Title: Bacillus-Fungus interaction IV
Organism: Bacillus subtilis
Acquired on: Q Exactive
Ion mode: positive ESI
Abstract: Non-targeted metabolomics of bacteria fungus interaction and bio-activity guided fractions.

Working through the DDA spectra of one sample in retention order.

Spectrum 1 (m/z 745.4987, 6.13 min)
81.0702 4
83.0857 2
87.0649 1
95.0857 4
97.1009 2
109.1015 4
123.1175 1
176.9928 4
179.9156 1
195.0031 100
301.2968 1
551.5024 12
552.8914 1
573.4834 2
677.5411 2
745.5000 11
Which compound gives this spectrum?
C38H75NaO10P+; most likely C38H75O10P as [M+Na]+. No structure assigned. Likely class: Glycerophospholipids. (p = 0.99).
Annotated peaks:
  m/z 195.0031 C3H9NaO6P+
  m/z 745.5000 C38H75NaO10P+ (precursor)

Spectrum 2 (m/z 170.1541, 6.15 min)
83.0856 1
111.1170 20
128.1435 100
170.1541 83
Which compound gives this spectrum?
C10H20NO+; most likely C10H19NO as [M+H]+. No structure assigned. (p = 0.92).
Annotated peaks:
  m/z 111.1170 C8H15+ (C2H5NO lost)
  m/z 128.1435 C8H18N+ (C2H2O lost)
  m/z 170.1541 C10H20NO+ (precursor)
Ranked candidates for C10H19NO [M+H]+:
  1-(azonan-1-yl)ethanone, CC(=O)N1CCCCCCCC1, p=0.12
  1-(4-methylazocan-1-yl)ethanone, CC(=O)N1CCCCC(C)CC1, p=0.03
  something else, p=0.85

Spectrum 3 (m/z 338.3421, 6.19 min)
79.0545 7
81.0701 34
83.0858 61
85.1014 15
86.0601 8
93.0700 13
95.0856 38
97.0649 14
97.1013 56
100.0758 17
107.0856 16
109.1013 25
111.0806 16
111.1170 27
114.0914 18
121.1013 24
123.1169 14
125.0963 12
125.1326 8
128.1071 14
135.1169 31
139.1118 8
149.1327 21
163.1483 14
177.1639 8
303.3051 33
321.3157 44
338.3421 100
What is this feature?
The ion is C22H44NO+. Likely class: Fatty Acyls. May be an in-source fragment. (p = 1.00).
Annotated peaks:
  m/z 79.0545 C6H7+
  m/z 81.0701 C6H9+
  m/z 83.0858 C6H11+
  m/z 85.1014 C6H13+
  m/z 86.0601 C4H8NO+
  m/z 93.0700 C7H9+
  m/z 95.0856 C7H11+
  m/z 97.0649 C6H9O+
  m/z 97.1013 C7H13+
  m/z 100.0758 C5H10NO+
  m/z 107.0856 C8H11+
  m/z 109.1013 C8H13+
  m/z 111.0806 C7H11O+
  m/z 111.1170 C8H15+
  m/z 114.0914 C6H12NO+
  m/z 121.1013 C9H13+
  m/z 123.1169 C9H15+
  m/z 125.0963 C8H13O+
  m/z 125.1326 C9H17+
  m/z 128.1071 C7H14NO+
  m/z 135.1169 C10H15+
  m/z 139.1118 C9H15O+
  m/z 149.1327 C11H17+
  m/z 163.1483 C12H19+
  m/z 177.1639 C13H21+
  m/z 303.3051 C22H39+ (H2O + NH3 lost)
  m/z 321.3157 C22H41O+ (NH3 lost)
  m/z 338.3421 C22H44NO+ (precursor)

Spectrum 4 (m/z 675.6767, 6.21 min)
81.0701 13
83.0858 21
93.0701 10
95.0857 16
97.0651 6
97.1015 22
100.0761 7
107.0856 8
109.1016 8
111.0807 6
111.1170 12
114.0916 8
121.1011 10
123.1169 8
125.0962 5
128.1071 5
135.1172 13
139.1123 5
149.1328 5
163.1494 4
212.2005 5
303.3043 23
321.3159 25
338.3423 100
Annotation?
The ion is C44H87N2O2+. Likely class: Fatty Acyls. (p = 0.99).
Annotated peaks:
  m/z 81.0701 C6H9+
  m/z 83.0858 C6H11+
  m/z 93.0701 C7H9+
  m/z 95.0857 C7H11+
  m/z 97.0651 C6H9O+
  m/z 97.1015 C7H13+
  m/z 100.0761 C5H10NO+
  m/z 107.0856 C8H11+
  m/z 109.1016 C8H13+
  m/z 111.0807 C7H11O+
  m/z 111.1170 C8H15+
  m/z 114.0916 C6H12NO+
  m/z 121.1011 C9H13+
  m/z 123.1169 C9H15+
  m/z 125.0962 C8H13O+
  m/z 128.1071 C7H14NO+
  m/z 135.1172 C10H15+
  m/z 139.1123 C9H15O+
  m/z 149.1328 C11H17+
  m/z 212.2005 C13H26NO+
  m/z 303.3043 C22H39+
  m/z 321.3159 C22H41O+
  m/z 338.3423 C22H44NO+

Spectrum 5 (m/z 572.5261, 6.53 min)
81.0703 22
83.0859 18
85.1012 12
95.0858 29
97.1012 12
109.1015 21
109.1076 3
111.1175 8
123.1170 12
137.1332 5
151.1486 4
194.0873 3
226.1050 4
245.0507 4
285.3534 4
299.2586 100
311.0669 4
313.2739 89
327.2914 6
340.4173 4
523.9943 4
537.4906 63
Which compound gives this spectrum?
DG 15:0_16:0, C34H66O5, [M+NH4]+; diacylglycerol by its class-specific fragments.
Annotated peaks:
  m/z 81.0703 C6H9+
  m/z 83.0859 C6H11+
  m/z 85.1012 C6H13+
  m/z 95.0858 C7H11+
  m/z 97.1012 C7H13+
  m/z 109.1015 C8H13+
  m/z 111.1175 C8H15+
  m/z 123.1170 C9H15+
  m/z 137.1332 C10H17+
  m/z 299.2586 C18H35O3+
  m/z 313.2739 C19H37O3+
  m/z 537.4906 C34H65O4+ (H2O + NH3 lost)

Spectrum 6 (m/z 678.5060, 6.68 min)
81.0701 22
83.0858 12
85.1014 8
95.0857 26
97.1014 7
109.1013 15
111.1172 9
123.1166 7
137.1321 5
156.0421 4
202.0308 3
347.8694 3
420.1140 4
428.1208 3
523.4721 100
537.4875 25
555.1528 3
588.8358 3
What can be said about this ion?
The ion is C36H73NO8P+. Likely class: Glycerophospholipids. (p = 0.99).
Annotated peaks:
  m/z 81.0701 C6H9+
  m/z 83.0858 C6H11+
  m/z 85.1014 C6H13+
  m/z 95.0857 C7H11+
  m/z 97.1014 C7H13+
  m/z 109.1013 C8H13+
  m/z 111.1172 C8H15+
  m/z 123.1166 C9H15+
  m/z 137.1321 C10H17+
  m/z 156.0421 C3H11NO4P+
  m/z 523.4721 C33H63O4+
  m/z 537.4875 C34H65O4+

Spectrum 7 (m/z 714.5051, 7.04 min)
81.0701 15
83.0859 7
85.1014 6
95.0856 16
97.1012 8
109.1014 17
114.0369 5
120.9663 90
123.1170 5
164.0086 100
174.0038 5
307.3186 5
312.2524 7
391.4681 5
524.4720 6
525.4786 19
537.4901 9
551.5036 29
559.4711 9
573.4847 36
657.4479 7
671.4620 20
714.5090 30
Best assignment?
C37H74NNaO8P+; most likely C37H74NO8P as [M+Na]+. No structure assigned. Likely class: Glycerophospholipids. (p = 0.96).
Annotated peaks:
  m/z 81.0701 C6H9+
  m/z 83.0859 C6H11+
  m/z 85.1014 C6H13+
  m/z 95.0856 C7H11+
  m/z 97.1012 C7H13+
  m/z 109.1014 C8H13+
  m/z 123.1170 C9H15+
  m/z 164.0086 C2H8NNaO4P+
  m/z 537.4901 C34H65O4+
  m/z 573.4847 C35H66NaO4+
  m/z 657.4479 C34H67NaO8P+ (C3H7N lost)
  m/z 671.4620 C35H69NaO8P+ (C2H5N lost)
  m/z 714.5090 C37H74NNaO8P+ (precursor)

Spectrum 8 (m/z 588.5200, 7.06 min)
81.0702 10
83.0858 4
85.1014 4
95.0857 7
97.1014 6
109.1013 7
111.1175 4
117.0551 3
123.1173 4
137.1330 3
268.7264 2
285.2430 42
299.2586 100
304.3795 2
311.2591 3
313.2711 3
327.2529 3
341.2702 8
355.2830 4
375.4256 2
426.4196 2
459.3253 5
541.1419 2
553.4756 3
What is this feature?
C34H70NO6+; most likely C34H66O6 as [M+NH4]+. No structure assigned. (p = 0.95).
Annotated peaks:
  m/z 81.0702 C6H9+
  m/z 85.1014 C6H13+
  m/z 95.0857 C7H11+
  m/z 97.1014 C7H13+
  m/z 109.1013 C8H13+
  m/z 111.1175 C8H15+
  m/z 123.1173 C9H15+
  m/z 285.2430 C17H33O3+
  m/z 299.2586 C18H35O3+

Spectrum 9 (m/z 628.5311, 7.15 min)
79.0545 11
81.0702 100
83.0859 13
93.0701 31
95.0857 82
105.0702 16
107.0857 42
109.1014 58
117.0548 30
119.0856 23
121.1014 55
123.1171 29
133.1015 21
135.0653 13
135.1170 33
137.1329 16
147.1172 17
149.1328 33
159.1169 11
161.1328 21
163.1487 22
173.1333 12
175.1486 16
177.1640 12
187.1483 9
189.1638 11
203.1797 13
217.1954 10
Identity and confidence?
C40H70NO4+; most likely C40H66O4 as [M+NH4]+. No structure assigned. Likely class: Prenol lipids. (p = 0.98).
Annotated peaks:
  m/z 79.0545 C6H7+
  m/z 81.0702 C6H9+
  m/z 83.0859 C6H11+
  m/z 93.0701 C7H9+
  m/z 95.0857 C7H11+
  m/z 105.0702 C8H9+
  m/z 107.0857 C8H11+
  m/z 109.1014 C8H13+
  m/z 117.0548 C5H9O3+
  m/z 119.0856 C9H11+
  m/z 121.1014 C9H13+
  m/z 123.1171 C9H15+
  m/z 133.1015 C10H13+
  m/z 135.0653 C5H11O4+
  m/z 135.1170 C10H15+
  m/z 137.1329 C10H17+
  m/z 147.1172 C11H15+
  m/z 149.1328 C11H17+
  m/z 159.1169 C12H15+
  m/z 161.1328 C12H17+
  m/z 163.1487 C12H19+
  m/z 173.1333 C13H17+
  m/z 175.1486 C13H19+
  m/z 177.1640 C13H21+
  m/z 187.1483 C14H19+
  m/z 189.1638 C14H21+
  m/z 203.1797 C15H23+
  m/z 217.1954 C16H25+

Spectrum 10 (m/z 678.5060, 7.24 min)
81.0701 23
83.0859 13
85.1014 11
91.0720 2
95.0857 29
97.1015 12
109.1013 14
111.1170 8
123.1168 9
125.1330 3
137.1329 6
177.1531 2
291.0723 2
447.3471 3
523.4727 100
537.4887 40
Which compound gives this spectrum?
phosphatidylethanolamine; PE 31:0; C36H72NO8P; [M+H]+.
Annotated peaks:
  m/z 81.0701 C6H9+
  m/z 83.0859 C6H11+
  m/z 85.1014 C6H13+
  m/z 95.0857 C7H11+
  m/z 97.1015 C7H13+
  m/z 109.1013 C8H13+
  m/z 111.1170 C8H15+
  m/z 123.1168 C9H15+
  m/z 137.1329 C10H17+
  m/z 523.4727 C33H63O4+
  m/z 537.4887 C34H65O4+

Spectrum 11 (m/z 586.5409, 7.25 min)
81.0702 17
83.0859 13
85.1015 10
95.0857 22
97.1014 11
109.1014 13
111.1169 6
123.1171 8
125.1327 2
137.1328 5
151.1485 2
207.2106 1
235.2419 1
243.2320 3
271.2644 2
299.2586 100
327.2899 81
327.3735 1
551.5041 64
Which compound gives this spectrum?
Head-group and chain ions give diacylglycerol: DG 15:0_17:0, C35H68O5, [M+NH4]+.
Annotated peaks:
  m/z 81.0702 C6H9+
  m/z 83.0859 C6H11+
  m/z 85.1015 C6H13+
  m/z 95.0857 C7H11+
  m/z 97.1014 C7H13+
  m/z 109.1014 C8H13+
  m/z 111.1169 C8H15+
  m/z 123.1171 C9H15+
  m/z 137.1328 C10H17+
  m/z 299.2586 C18H35O3+
  m/z 327.2899 C20H39O3+
  m/z 551.5041 C35H67O4+ (H2O + NH3 lost)

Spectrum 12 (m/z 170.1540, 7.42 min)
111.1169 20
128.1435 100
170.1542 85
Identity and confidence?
C10H20NO+; most likely C10H19NO as [M+H]+. No structure assigned. (p = 0.92).
Annotated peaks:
  m/z 111.1169 C8H15+ (C2H5NO lost)
  m/z 128.1435 C8H18N+ (C2H2O lost)
  m/z 170.1542 C10H20NO+ (precursor)

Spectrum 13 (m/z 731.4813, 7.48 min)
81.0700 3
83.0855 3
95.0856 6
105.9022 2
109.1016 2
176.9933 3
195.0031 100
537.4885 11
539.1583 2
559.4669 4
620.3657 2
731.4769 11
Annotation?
C37H73NaO10P+; most likely C37H73O10P as [M+Na]+. No structure assigned. Likely class: Glycerophospholipids. (p = 0.98).
Annotated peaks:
  m/z 95.0856 C7H11+
  m/z 195.0031 C3H9NaO6P+
  m/z 537.4885 C34H65O4+
  m/z 731.4769 C37H73NaO10P+ (precursor)

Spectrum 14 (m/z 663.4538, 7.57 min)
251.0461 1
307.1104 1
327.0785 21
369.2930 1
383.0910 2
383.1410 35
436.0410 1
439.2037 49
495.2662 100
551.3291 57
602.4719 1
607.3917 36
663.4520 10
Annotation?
[M+H]+ of Tris(2,4-di-tert-butylphenyl)phosphate (C42H63O4P); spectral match. CC(C)(C)c1ccc(OP(=O)(Oc2ccc(C(C)(C)C)cc2C(C)(C)C)Oc2ccc(C(C)(C)C)cc2C(C)(C)C)c(C(C)(C)C)c1. Belongs to Organic acids and derivatives / Organic phosphoric acids and derivatives.
Annotated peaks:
  m/z 383.1410 C22H24O4P+
  m/z 439.2037 C26H32O4P+
  m/z 495.2662 C30H40O4P+
  m/z 551.3291 C34H48O4P+
  m/z 607.3917 C38H56O4P+ (C4H8 lost)
  m/z 663.4520 C42H64O4P+ (precursor)

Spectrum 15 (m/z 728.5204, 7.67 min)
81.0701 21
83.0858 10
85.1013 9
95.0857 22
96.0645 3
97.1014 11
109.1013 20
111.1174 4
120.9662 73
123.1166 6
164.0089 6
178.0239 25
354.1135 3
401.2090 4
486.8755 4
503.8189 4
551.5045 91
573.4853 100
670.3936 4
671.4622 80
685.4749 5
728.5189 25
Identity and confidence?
C38H76NNaO8P+; most likely C38H76NO8P as [M+Na]+. No structure assigned. Likely class: Glycerophospholipids. (p = 0.97).
Annotated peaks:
  m/z 81.0701 C6H9+
  m/z 83.0858 C6H11+
  m/z 85.1013 C6H13+
  m/z 95.0857 C7H11+
  m/z 97.1014 C7H13+
  m/z 109.1013 C8H13+
  m/z 123.1166 C9H15+
  m/z 164.0089 C2H8NNaO4P+
  m/z 178.0239 C3H10NNaO4P+
  m/z 551.5045 C35H67O4+
  m/z 573.4853 C35H66NaO4+
  m/z 671.4622 C35H69NaO8P+ (C3H7N lost)
  m/z 728.5189 C38H76NNaO8P+ (precursor)
Ranked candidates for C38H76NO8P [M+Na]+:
  PE-NMe(16:0/16:0), CCCCCCCCCCCCCCCC(=O)OCC(COP(=O)(O)OCCNC)OC(=O)CCCCCCCCCCCCCCC, p=0.07
  CCCCCCCCCCCCCCCCC(=O)OCC(COP(=O)(O)OCCNC)OC(=O)CCCCCCCCCCCCCC (in silico), p=0.06
  CCCCCCCCCCCCCCCCC(=O)OC(COC(=O)CCCCCCCCCCCCCC)COP(=O)(O)OCCNC (in silico), p=0.03
  PE-NMe(18:0/14:0), CCCCCCCCCCCCCCCCCC(=O)OCC(COP(=O)(O)OCCNC)OC(=O)CCCCCCCCCCCCC, p=0.03
  something else, p=0.81

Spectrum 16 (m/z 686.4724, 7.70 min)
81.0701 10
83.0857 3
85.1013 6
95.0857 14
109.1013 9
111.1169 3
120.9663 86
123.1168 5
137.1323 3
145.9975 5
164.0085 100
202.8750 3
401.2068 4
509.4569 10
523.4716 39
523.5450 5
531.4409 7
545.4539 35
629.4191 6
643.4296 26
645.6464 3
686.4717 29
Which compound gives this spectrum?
C35H70NNaO8P+; most likely C35H70NO8P as [M+Na]+. No structure assigned. Likely class: Glycerophospholipids. (p = 0.95).
Annotated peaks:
  m/z 81.0701 C6H9+
  m/z 85.1013 C6H13+
  m/z 95.0857 C7H11+
  m/z 109.1013 C8H13+
  m/z 123.1168 C9H15+
  m/z 145.9975 C2H6NNaO3P+
  m/z 164.0085 C2H8NNaO4P+
  m/z 545.4539 C33H62NaO4+
  m/z 643.4296 C33H65NaO8P+ (C2H5N lost)
  m/z 686.4717 C35H70NNaO8P+ (precursor)

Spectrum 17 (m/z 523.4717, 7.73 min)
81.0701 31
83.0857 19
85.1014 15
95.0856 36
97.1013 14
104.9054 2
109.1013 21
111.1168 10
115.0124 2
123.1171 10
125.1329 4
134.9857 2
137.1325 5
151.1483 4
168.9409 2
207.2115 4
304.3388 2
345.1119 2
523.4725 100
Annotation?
Ion formula probably C33H63O4+. (p = 0.66).
Annotated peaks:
  m/z 81.0701 C6H9+
  m/z 83.0857 C6H11+
  m/z 85.1014 C6H13+
  m/z 95.0856 C7H11+
  m/z 97.1013 C7H13+
  m/z 109.1013 C8H13+
  m/z 111.1168 C8H15+
  m/z 123.1171 C9H15+
  m/z 125.1329 C9H17+
  m/z 137.1325 C10H17+
  m/z 151.1483 C11H19+
  m/z 207.2115 C15H27+
  m/z 523.4725 C33H63O4+ (precursor)
